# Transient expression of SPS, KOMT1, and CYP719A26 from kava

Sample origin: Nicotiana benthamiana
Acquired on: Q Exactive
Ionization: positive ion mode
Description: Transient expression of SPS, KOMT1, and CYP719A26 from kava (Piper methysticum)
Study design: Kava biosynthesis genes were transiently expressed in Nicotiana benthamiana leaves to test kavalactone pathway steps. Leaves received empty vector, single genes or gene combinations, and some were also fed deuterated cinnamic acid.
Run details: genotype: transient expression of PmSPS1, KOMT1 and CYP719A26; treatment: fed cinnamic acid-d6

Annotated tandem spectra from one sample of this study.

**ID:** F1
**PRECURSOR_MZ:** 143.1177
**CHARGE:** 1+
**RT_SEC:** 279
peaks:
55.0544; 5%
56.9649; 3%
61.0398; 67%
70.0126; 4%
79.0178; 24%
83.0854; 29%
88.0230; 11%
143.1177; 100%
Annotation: C7H15N2O+; most likely C7H14N2O as [M+H]+. No structure assigned.
Fragment ions: 143.1177 precursor; 83.0854 C6H11+ loss of CH4N2O; 55.0544 C4H7+ loss of C3H8N2O
Possible structures for C7H14N2O [M+H]+ (probability): cyclohexylurea, NC(=O)NC1CCCCC1, p=35%; N-cyclohexyl-N-methylnitrous amide, CN(N=O)C1CCCCC1, p=4%; other, p=61%

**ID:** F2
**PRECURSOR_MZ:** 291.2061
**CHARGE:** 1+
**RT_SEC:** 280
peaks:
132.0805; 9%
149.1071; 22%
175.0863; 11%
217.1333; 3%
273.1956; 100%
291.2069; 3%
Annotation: C17H27N2O2+; most likely C17H26N2O2 as [M+H]+. No structure assigned.
Fragment ions: 291.2069 precursor; 273.1956 C17H25N2O+ loss of H2O; 175.0863 C10H11N2O+ loss of C7H16O; 149.1071 C9H13N2+ loss of C8H14O2; 132.0805 C9H10N+ loss of C8H17NO2

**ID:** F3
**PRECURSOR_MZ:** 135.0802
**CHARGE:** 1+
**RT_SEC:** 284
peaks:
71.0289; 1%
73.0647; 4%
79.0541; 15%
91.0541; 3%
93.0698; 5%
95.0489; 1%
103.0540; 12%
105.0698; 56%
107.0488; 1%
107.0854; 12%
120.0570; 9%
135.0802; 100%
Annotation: Composition C9H11O+; not identified further. May be an in-source fragment.
Fragment ions: 135.0802 precursor; 120.0570 C8H8O+•; 107.0854 C8H11+ loss of CO; 105.0698 C8H9+ loss of CH2O; 103.0540 C8H7+ loss of CH4O; 93.0698 C7H9+ loss of C2H2O; 91.0541 C7H7+ loss of C2H4O; 79.0541 C6H7+ loss of C3H4O

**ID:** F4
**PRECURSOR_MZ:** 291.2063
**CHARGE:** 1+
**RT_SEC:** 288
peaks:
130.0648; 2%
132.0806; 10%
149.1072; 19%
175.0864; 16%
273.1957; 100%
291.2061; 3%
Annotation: C17H27N2O2+; most likely C17H26N2O2 as [M+H]+. No structure assigned.
Fragment ions: 291.2061 precursor; 273.1957 C17H25N2O+ loss of H2O; 175.0864 C10H11N2O+ loss of C7H16O; 149.1072 C9H13N2+ loss of C8H14O2; 132.0806 C9H10N+ loss of C8H17NO2

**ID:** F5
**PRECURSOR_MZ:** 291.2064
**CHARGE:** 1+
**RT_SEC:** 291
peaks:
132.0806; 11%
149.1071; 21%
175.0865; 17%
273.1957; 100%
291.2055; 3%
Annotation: C17H27N2O2+; most likely C17H26N2O2 as [M+H]+. No structure assigned.
Fragment ions: 291.2055 precursor; 273.1957 C17H25N2O+ loss of H2O; 175.0865 C10H11N2O+ loss of C7H16O; 149.1071 C9H13N2+ loss of C8H14O2; 132.0806 C9H10N+ loss of C8H17NO2

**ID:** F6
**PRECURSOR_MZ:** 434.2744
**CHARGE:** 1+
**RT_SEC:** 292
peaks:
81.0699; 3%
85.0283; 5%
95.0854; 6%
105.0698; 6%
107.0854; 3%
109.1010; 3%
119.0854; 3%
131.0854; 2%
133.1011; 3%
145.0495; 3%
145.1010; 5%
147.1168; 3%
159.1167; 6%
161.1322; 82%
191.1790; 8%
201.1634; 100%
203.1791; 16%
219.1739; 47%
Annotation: C21H40NO8+; most likely C21H36O8 as [M+NH4]+. No structure assigned.
Fragment ions: 219.1739 C15H23O+; 203.1791 C15H23+; 201.1634 C15H21+; 191.1790 C14H23+; 161.1322 C12H17+; 159.1167 C12H15+; 145.1010 C11H13+; 105.0698 C8H9+; 95.0854 C7H11+; 85.0283 C4H5O2+

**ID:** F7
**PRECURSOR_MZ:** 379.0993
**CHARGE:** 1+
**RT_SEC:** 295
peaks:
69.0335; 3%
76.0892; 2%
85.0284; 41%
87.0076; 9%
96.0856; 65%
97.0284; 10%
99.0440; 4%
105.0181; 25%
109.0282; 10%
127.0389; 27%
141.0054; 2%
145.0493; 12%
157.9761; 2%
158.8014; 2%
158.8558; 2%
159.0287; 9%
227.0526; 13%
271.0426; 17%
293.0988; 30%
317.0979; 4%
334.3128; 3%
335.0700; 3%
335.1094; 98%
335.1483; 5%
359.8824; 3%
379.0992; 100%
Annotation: C16H20NaO9+; most likely C16H20O9 as [M+Na]+. No structure assigned.
Fragment ions: 379.0992 precursor; 335.1094 C15H20NaO7+ loss of CO2; 293.0988 C13H18NaO6+ loss of C3H2O3; 271.0426 C9H12NaO8+ loss of C7H8O; 227.0526 C8H12NaO6+ loss of C8H8O3; 159.0287 C6H7O5+; 145.0493 C6H9O4+; 127.0389 C6H7O3+; 109.0282 C6H5O2+; 105.0181 C3H5O4+; 97.0284 C5H5O2+; 87.0076 C3H3O3+; 85.0284 C4H5O2+
Possible structures for C16H20O9 [M+Na]+ (probability): O=C(O)CC(=O)OCC1OC(OCc2ccccc2)C(O)C(O)C1O, p=44%; Cc1ccc(OC2OC(COC(=O)CC(=O)O)C(O)C(O)C2O)cc1 (in silico), p=4%; other, p=52%

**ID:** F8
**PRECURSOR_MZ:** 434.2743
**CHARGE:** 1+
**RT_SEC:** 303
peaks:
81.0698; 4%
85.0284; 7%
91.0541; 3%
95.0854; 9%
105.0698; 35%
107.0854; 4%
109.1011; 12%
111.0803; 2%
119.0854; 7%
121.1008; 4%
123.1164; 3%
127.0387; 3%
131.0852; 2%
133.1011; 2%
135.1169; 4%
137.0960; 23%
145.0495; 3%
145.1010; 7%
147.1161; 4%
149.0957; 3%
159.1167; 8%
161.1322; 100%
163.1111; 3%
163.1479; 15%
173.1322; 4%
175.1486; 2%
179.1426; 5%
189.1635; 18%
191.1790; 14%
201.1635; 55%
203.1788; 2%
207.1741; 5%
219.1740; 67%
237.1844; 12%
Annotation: C21H40NO8+; most likely C21H36O8 as [M+NH4]+. No structure assigned.
Fragment ions: 237.1844 C15H25O2+ loss of C6H15NO6; 219.1740 C15H23O+; 207.1741 C14H23O+; 201.1635 C15H21+; 191.1790 C14H23+; 189.1635 C14H21+; 179.1426 C12H19O+; 163.1479 C12H19+; 161.1322 C12H17+; 159.1167 C12H15+; 145.1010 C11H13+; 137.0960 C9H13O+; 119.0854 C9H11+; 109.1011 C8H13+; 107.0854 C8H11+; 105.0698 C8H9+; 95.0854 C7H11+; 85.0284 C4H5O2+

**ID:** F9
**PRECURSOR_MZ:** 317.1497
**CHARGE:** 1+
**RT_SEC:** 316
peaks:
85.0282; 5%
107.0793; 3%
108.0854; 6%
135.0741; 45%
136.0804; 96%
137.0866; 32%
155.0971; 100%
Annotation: Unassigned.

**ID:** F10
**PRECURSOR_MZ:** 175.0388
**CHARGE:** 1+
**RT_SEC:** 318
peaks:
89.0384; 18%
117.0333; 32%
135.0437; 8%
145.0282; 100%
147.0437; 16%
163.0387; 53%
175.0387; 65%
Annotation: Composition C10H7O3+; not identified further.
Fragment ions: 175.0387 precursor; 147.0437 C9H7O2+ loss of CO; 145.0282 C9H5O2+ loss of CH2O; 117.0333 C8H5O+ loss of C2H2O2; 89.0384 C7H5+ loss of C3H2O3

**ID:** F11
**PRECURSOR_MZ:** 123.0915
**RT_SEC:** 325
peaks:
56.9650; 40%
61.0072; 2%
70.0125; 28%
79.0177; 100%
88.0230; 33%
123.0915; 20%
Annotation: No annotation.

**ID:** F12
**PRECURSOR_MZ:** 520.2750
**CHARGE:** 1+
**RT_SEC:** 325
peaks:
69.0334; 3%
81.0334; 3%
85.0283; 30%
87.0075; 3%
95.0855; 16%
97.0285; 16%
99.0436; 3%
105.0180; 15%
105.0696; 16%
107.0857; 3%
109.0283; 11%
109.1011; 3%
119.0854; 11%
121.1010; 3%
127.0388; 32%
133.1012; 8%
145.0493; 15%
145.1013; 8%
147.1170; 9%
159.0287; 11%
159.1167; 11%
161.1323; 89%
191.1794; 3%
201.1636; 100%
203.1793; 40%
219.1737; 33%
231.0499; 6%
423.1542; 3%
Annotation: C24H42NO11+; most likely C24H38O11 as [M+NH4]+. No structure assigned.
Fragment ions: 231.0499 C9H11O7+; 219.1737 C15H23O+; 203.1793 C15H23+; 201.1636 C15H21+; 161.1323 C12H17+; 159.1167 C12H15+; 159.0287 C6H7O5+; 147.1170 C11H15+; 145.1013 C11H13+; 145.0493 C6H9O4+; 133.1012 C10H13+; 127.0388 C6H7O3+; 119.0854 C9H11+; 109.0283 C6H5O2+; 105.0696 C8H9+; 105.0180 C3H5O4+; 97.0285 C5H5O2+; 95.0855 C7H11+; 85.0283 C4H5O2+

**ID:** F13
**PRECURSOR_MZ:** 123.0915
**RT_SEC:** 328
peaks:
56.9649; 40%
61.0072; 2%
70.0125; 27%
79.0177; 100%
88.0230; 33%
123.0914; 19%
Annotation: Unassigned.

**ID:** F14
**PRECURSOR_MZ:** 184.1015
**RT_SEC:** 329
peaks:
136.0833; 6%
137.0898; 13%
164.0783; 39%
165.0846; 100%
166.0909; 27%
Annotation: Not annotated.

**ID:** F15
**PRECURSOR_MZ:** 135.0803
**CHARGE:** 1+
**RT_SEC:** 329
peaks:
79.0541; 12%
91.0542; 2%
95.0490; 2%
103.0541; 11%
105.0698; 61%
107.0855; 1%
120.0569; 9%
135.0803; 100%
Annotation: Composition C9H11O+; not identified further.
Fragment ions: 135.0803 precursor; 120.0569 C8H8O+•; 105.0698 C8H9+ loss of CH2O; 103.0541 C8H7+ loss of CH4O; 79.0541 C6H7+ loss of C3H4O

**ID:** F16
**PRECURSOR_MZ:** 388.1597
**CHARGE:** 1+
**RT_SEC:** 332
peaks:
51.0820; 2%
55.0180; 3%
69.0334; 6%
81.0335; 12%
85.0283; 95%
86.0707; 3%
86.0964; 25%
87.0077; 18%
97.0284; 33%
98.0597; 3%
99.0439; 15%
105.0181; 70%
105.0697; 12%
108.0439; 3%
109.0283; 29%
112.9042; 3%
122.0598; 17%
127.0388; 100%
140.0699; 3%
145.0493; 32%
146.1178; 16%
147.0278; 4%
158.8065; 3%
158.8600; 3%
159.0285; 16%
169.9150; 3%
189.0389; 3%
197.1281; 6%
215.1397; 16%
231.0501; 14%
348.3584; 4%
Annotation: Composition C17H26NO9+; not identified further.
Fragment ions: 231.0501 C9H11O7+ loss of C8H15NO2; 159.0285 C6H7O5+; 145.0493 C6H9O4+; 127.0388 C6H7O3+; 109.0283 C6H5O2+; 105.0697 C8H9+; 105.0181 C3H5O4+; 99.0439 C5H7O2+; 97.0284 C5H5O2+; 87.0077 C3H3O3+; 85.0283 C4H5O2+; 81.0335 C5H5O+; 69.0334 C4H5O+

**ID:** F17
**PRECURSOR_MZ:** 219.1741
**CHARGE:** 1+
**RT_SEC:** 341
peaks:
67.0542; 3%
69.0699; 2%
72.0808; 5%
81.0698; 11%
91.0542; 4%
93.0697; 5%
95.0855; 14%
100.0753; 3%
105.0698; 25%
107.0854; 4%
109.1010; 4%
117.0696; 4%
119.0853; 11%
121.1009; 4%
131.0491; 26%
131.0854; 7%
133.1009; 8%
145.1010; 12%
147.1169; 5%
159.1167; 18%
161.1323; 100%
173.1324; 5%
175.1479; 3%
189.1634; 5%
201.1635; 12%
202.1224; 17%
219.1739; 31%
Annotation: Composition C15H23O+; not identified further.
Fragment ions: 219.1739 precursor; 201.1635 C15H21+ loss of H2O; 189.1634 C14H21+ loss of CH2O; 173.1324 C13H17+ loss of C2H6O; 161.1323 C12H17+ loss of C3H6O; 159.1167 C12H15+ loss of C3H8O; 147.1169 C11H15+ loss of C4H8O; 145.1010 C11H13+ loss of C4H10O; 133.1009 C10H13+ loss of C5H10O; 131.0854 C10H11+ loss of C5H12O; 119.0853 C9H11+ loss of C6H12O; 107.0854 C8H11+ loss of C7H12O; 105.0698 C8H9+ loss of C7H14O; 95.0855 C7H11+ loss of C8H12O; 93.0697 C7H9+ loss of C8H14O; 81.0698 C6H9+ loss of C9H14O

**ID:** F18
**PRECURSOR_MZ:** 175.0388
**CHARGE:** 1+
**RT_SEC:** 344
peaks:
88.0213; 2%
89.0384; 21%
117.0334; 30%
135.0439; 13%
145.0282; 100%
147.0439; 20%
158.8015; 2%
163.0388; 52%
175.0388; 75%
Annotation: Composition C10H7O3+; not identified further.
Fragment ions: 175.0388 precursor; 147.0439 C9H7O2+ loss of CO; 145.0282 C9H5O2+ loss of CH2O; 117.0334 C8H5O+ loss of C2H2O2; 89.0384 C7H5+ loss of C3H2O3
